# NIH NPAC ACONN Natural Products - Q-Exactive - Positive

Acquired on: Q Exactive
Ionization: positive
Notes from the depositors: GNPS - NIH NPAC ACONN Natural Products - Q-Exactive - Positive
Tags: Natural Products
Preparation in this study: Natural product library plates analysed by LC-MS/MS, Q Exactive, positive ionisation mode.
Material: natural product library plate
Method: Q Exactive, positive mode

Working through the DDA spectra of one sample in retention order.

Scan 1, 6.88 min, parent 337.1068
mz:337.107, i:100, ann:C20H17O5+ precursor
mz:335.123, i:4
mz:322.084, i:15, ann:C19H14O5+•
mz:306.089, i:12, ann:C19H14O4+•
mz:305.082, i:8
mz:278.093, i:21, ann:C18H14O3+•
mz:263.071, i:18, ann:C17H11O3+ (C3H6O2 lost)
mz:167.976, i:3
mz:161.060, i:12, ann:C10H9O2+
mz:86.070, i:3
mz:85.052, i:3
mz:82.885, i:3
mz:68.083, i:3
mz:54.985, i:3
Annotation: The ion is C20H17O5+.

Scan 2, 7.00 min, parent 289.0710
mz:289.071, i:9, ann:C15H13O6+ precursor
mz:257.045, i:15, ann:C14H9O5+ (CH4O lost)
mz:229.050, i:100, ann:C13H9O4+ (C2H4O2 lost)
mz:90.977, i:12
Annotation: Ion C15H13O6+, likely [M+H]+ of C15H12O6; structure open.

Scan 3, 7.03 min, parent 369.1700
mz:369.170, i:16, ann:C22H25O5+ precursor
mz:351.159, i:32, ann:C22H23O4+ (H2O lost)
mz:339.159, i:7, ann:C21H23O4+ (CH2O lost)
mz:336.136, i:11, ann:C21H20O4+•
mz:324.136, i:10, ann:C20H20O4+•
mz:321.113, i:6, ann:C20H17O4+ (C2H8O lost)
mz:320.141, i:34, ann:C21H20O3+•
mz:319.133, i:12, ann:C21H19O3+ (CH6O2 lost)
mz:311.128, i:18, ann:C19H19O4+ (C3H6O lost)
mz:305.117, i:14, ann:C20H17O3+ (C2H8O2 lost)
mz:299.128, i:28, ann:C18H19O4+ (C4H6O lost)
mz:298.120, i:52, ann:C18H18O4+•
mz:289.122, i:8, ann:C20H17O2+ (C2H8O3 lost)
mz:284.104, i:14, ann:C17H16O4+•
mz:283.097, i:15, ann:C17H15O4+ (C5H10O lost)
mz:268.109, i:19, ann:C17H16O3+•
mz:255.101, i:6, ann:C16H15O3+
mz:231.102, i:14, ann:C14H15O3+
mz:203.107, i:14, ann:C13H15O2+
mz:201.091, i:22, ann:C13H13O2+
mz:191.070, i:8, ann:C11H11O3+
mz:189.091, i:22, ann:C12H13O2+
mz:188.083, i:8
mz:179.070, i:11, ann:C10H11O3+
mz:177.091, i:4, ann:C11H13O2+
mz:174.067, i:5
mz:165.091, i:8, ann:C10H13O2+
mz:151.075, i:100, ann:C9H11O2+
mz:136.052, i:8
Annotation: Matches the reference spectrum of eudesmin. Formula C22H26O6, ion [M+H-H2O]+, structure COc1ccc(C2OCC3C(c4ccc(OC)c(OC)c4)OCC23)cc1OC.

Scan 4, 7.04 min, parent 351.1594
mz:351.159, i:100, ann:C22H23O4+ precursor
mz:336.136, i:21, ann:C21H20O4+•
mz:322.120, i:4
mz:321.112, i:12, ann:C20H17O4+ (C2H6 lost)
mz:320.141, i:100, ann:C21H20O3+•
mz:319.133, i:44, ann:C21H19O3+ (CH4O lost)
mz:305.117, i:42, ann:C20H17O3+ (C2H6O lost)
mz:304.108, i:7
mz:289.121, i:18, ann:C20H17O2+ (C2H6O2 lost)
mz:288.115, i:6
mz:287.106, i:4, ann:C20H15O2+ (C2H8O2 lost)
mz:277.123, i:6, ann:C19H17O2+ (C3H6O2 lost)
mz:275.106, i:5, ann:C19H15O2+ (C3H8O2 lost)
Annotation: The ion is C22H23O4+. Co-elutes with 3, which gives this ion as a fragment: possibly formed in the source.

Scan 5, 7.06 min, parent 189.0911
mz:189.091, i:100, ann:C12H13O2+ precursor
mz:174.068, i:64, ann:C11H10O2+•
mz:161.018, i:3
mz:159.044, i:6, ann:C10H7O2+ (C2H6 lost)
mz:158.073, i:15, ann:C11H10O+•
mz:129.070, i:5, ann:C10H9+ (C2H4O2 lost)
Annotation: The ion is C12H13O2+. May be an in-source fragment of 3.

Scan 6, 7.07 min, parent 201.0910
mz:201.091, i:100, ann:C13H13O2+ precursor
mz:186.067, i:15, ann:C12H10O2+•
mz:185.059, i:2, ann:C12H9O2+ (CH4 lost)
mz:161.019, i:2
mz:158.073, i:16, ann:C11H10O+•
mz:157.065, i:15, ann:C11H9O+ (C2H4O lost)
Annotation: The ion is C13H13O2+. Possibly formed in the source.

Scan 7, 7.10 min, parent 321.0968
mz:289.071, i:17, ann:C15H13O6+ (CH4O lost)
mz:257.045, i:17, ann:C14H9O5+ (C2H8O2 lost)
mz:231.065, i:27, ann:C13H11O4+ (C3H6O3 lost)
mz:229.050, i:100, ann:C13H9O4+ (C3H8O3 lost)
mz:205.049, i:24, ann:C11H9O4+
mz:180.871, i:5
Annotation: Ion C16H17O7+, likely [M+H]+ of C16H16O7; structure open.

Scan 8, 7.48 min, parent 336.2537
mz:336.253, i:26, ann:C20H34NO3+ precursor
mz:318.244, i:4, ann:C20H32NO2+ (H2O lost)
mz:292.264, i:6, ann:C19H34NO+ (CO2 lost)
mz:290.247, i:12, ann:C19H32NO+ (CH2O2 lost)
mz:274.254, i:5, ann:C19H32N+ (CH2O3 lost)
mz:263.238, i:5
mz:147.117, i:5, ann:C11H15+
mz:133.101, i:6, ann:C10H13+
mz:124.039, i:10, ann:C6H6NO2+
mz:123.117, i:5, ann:C9H15+
mz:122.060, i:5, ann:C7H8NO+
mz:121.101, i:7, ann:C9H13+
mz:114.019, i:100, ann:C4H4NO3+
mz:109.101, i:10, ann:C8H13+
mz:105.070, i:4, ann:C8H9+
mz:97.101, i:5, ann:C7H13+
mz:95.086, i:18, ann:C7H11+
mz:93.070, i:7, ann:C7H9+
mz:86.024, i:23, ann:C3H4NO2+
mz:83.086, i:6, ann:C6H11+
mz:81.070, i:16, ann:C6H9+
mz:80.050, i:5, ann:C5H6N+
mz:74.024, i:8, ann:C2H4NO2+
mz:69.070, i:9, ann:C5H9+
mz:68.997, i:5, ann:C3HO2+
mz:67.055, i:13, ann:C5H7+
mz:55.055, i:6, ann:C4H7+
Annotation: The ion is C20H34NO3+.

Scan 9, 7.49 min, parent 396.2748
mz:396.275, i:24, ann:C22H38NO5+ precursor
mz:354.264, i:30, ann:C20H36NO4+ (C2H2O lost)
mz:350.270, i:16, ann:C21H36NO3+ (CH2O2 lost)
mz:336.253, i:42, ann:C20H34NO3+ (C2H4O2 lost)
mz:319.227, i:21, ann:C20H31O3+ (C2H7NO2 lost)
mz:318.243, i:14, ann:C20H32NO2+ (C2H6O3 lost)
mz:308.259, i:46, ann:C19H34NO2+ (C3H4O3 lost)
mz:301.216, i:32, ann:C20H29O2+ (C2H9NO3 lost)
mz:292.264, i:14, ann:C19H34NO+
mz:290.248, i:63, ann:C19H32NO+
mz:273.221, i:22, ann:C19H29O+
mz:261.221, i:25, ann:C18H29O+
mz:151.039, i:19, ann:C8H7O3+
mz:146.045, i:100, ann:C5H8NO4+
mz:135.117, i:17, ann:C10H15+
mz:133.101, i:18, ann:C10H13+
mz:124.039, i:18, ann:C6H6NO2+
mz:121.101, i:28, ann:C9H13+
mz:119.086, i:16, ann:C9H11+
mz:114.019, i:67, ann:C4H4NO3+
mz:109.101, i:30, ann:C8H13+
mz:107.086, i:14, ann:C8H11+
mz:104.034, i:61, ann:C3H6NO3+
mz:102.055, i:57, ann:C4H8NO2+
mz:100.039, i:19, ann:C4H6NO2+
mz:97.101, i:15, ann:C7H13+
mz:95.086, i:48, ann:C7H11+
mz:93.070, i:17, ann:C7H9+
mz:86.024, i:18, ann:C3H4NO2+
mz:83.086, i:23, ann:C6H11+
mz:81.070, i:48, ann:C6H9+
mz:74.024, i:27, ann:C2H4NO2+
mz:69.070, i:30, ann:C5H9+
mz:67.055, i:31, ann:C5H7+
mz:60.045, i:99, ann:C2H6NO+
mz:55.055, i:14, ann:C4H7+
Annotation: The ion is C22H38NO5+. Class: Fatty Acyls.

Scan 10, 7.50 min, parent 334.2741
mz:334.273, i:18, ann:C21H36NO2+ precursor
mz:316.264, i:11, ann:C21H34NO+ (H2O lost)
mz:292.264, i:56, ann:C19H34NO+ (C2H2O lost)
mz:275.237, i:25, ann:C19H31O+ (C2H5NO lost)
mz:274.253, i:26, ann:C19H32N+ (C2H4O2 lost)
mz:257.227, i:100, ann:C19H29+ (C2H7NO2 lost)
mz:219.210, i:10, ann:C16H27+
mz:187.148, i:10, ann:C14H19+
mz:176.023, i:16
mz:173.133, i:17, ann:C13H17+
mz:159.117, i:19, ann:C12H15+
mz:158.012, i:29
mz:145.101, i:24, ann:C11H13+
mz:135.117, i:12, ann:C10H15+
mz:133.101, i:10, ann:C10H13+
mz:131.085, i:21, ann:C10H11+
mz:123.117, i:12, ann:C9H15+
mz:121.101, i:22, ann:C9H13+
mz:119.085, i:10, ann:C9H11+
mz:112.076, i:10, ann:C6H10NO+
mz:109.101, i:11, ann:C8H13+
mz:107.085, i:10, ann:C8H11+
mz:105.070, i:12, ann:C8H9+
mz:100.039, i:23, ann:C4H6NO2+
mz:95.086, i:25, ann:C7H11+
mz:95.049, i:8, ann:C6H7O+
mz:93.070, i:9, ann:C7H9+
mz:91.054, i:13, ann:C7H7+
mz:86.060, i:11, ann:C4H8NO+
mz:83.086, i:8, ann:C6H11+
mz:81.070, i:28, ann:C6H9+
mz:80.050, i:10, ann:C5H6N+
mz:79.055, i:11, ann:C6H7+
mz:72.045, i:14, ann:C3H6NO+
mz:69.070, i:8, ann:C5H9+
mz:67.055, i:15, ann:C5H7+
Annotation: The ion is C21H36NO2+.

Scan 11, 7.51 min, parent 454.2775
mz:454.278, i:100, ann:C22H41NNaO7+ precursor
mz:436.267, i:26, ann:C22H39NNaO6+ (H2O lost)
mz:418.257, i:18
mz:412.267, i:2, ann:C20H39NNaO6+ (C2H2O lost)
mz:400.245, i:1
mz:394.256, i:5, ann:C20H37NNaO5+ (C2H4O2 lost)
mz:392.278, i:7, ann:C21H39NNaO4+ (CH2O3 lost)
mz:376.245, i:2, ann:C20H35NNaO4+ (C2H6O3 lost)
mz:374.267, i:12, ann:C21H37NNaO3+ (CH4O4 lost)
mz:359.219, i:2
mz:341.208, i:1
mz:337.235, i:3, ann:C18H34NaO4+
mz:332.255, i:3
mz:321.240, i:3, ann:C18H34NaO3+
mz:315.229, i:1, ann:C19H32NaO2+
mz:311.188, i:2
mz:291.229, i:6, ann:C17H32NaO2+
mz:277.215, i:3, ann:C16H30NaO2+
mz:168.027, i:28, ann:C5H7NNaO4+
mz:164.032, i:2, ann:C6H7NNaO3+
mz:140.032, i:2, ann:C4H7NNaO3+
mz:124.037, i:27, ann:C4H7NNaO2+
mz:82.027, i:1, ann:C2H5NNaO+
Annotation: Level 2: 4-acetyloxy-2-amino-3,5,14-trihydroxyicos-6-enoic acid | C22H41NO7 | [M+Na]+ | CCCCCCC(O)CCCCCCC=CC(O)C(OC(C)=O)C(O)C(N)C(=O)O Chain, branch and double-bond positions are not determined.

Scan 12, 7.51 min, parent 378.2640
mz:378.264, i:28, ann:C22H36NO4+ precursor
mz:336.254, i:50, ann:C20H34NO3+ (C2H2O lost)
mz:332.258, i:18, ann:C21H34NO2+ (CH2O2 lost)
mz:319.227, i:47, ann:C20H31O3+ (C2H5NO lost)
mz:318.243, i:38, ann:C20H32NO2+ (C2H4O2 lost)
mz:301.217, i:40, ann:C20H29O2+ (C2H7NO2 lost)
mz:292.263, i:30, ann:C19H34NO+ (C3H2O3 lost)
mz:290.248, i:100, ann:C19H32NO+ (C3H4O3 lost)
mz:274.252, i:18
mz:273.221, i:27, ann:C19H29O+
mz:261.222, i:85, ann:C18H29O+
mz:257.226, i:28, ann:C19H29+
mz:255.212, i:17, ann:C19H27+
mz:151.039, i:31, ann:C8H7O3+
mz:145.101, i:23, ann:C11H13+
mz:135.117, i:29, ann:C10H15+
mz:133.101, i:21, ann:C10H13+
mz:131.085, i:23, ann:C10H11+
mz:124.039, i:44, ann:C6H6NO2+
mz:121.101, i:47, ann:C9H13+
mz:119.086, i:20, ann:C9H11+
mz:114.019, i:29, ann:C4H4NO3+
mz:109.101, i:33, ann:C8H13+
mz:107.086, i:20, ann:C8H11+
mz:105.070, i:23, ann:C8H9+
mz:102.055, i:59, ann:C4H8NO2+
mz:100.039, i:20, ann:C4H6NO2+
mz:95.086, i:49, ann:C7H11+
mz:93.070, i:29, ann:C7H9+
mz:83.086, i:23, ann:C6H11+
mz:82.065, i:27, ann:C5H8N+
mz:81.070, i:53, ann:C6H9+
mz:79.054, i:20, ann:C6H7+
mz:69.070, i:33, ann:C5H9+
mz:67.055, i:45, ann:C5H7+
mz:60.045, i:72, ann:C2H6NO+
Annotation: The ion is C22H36NO4+.
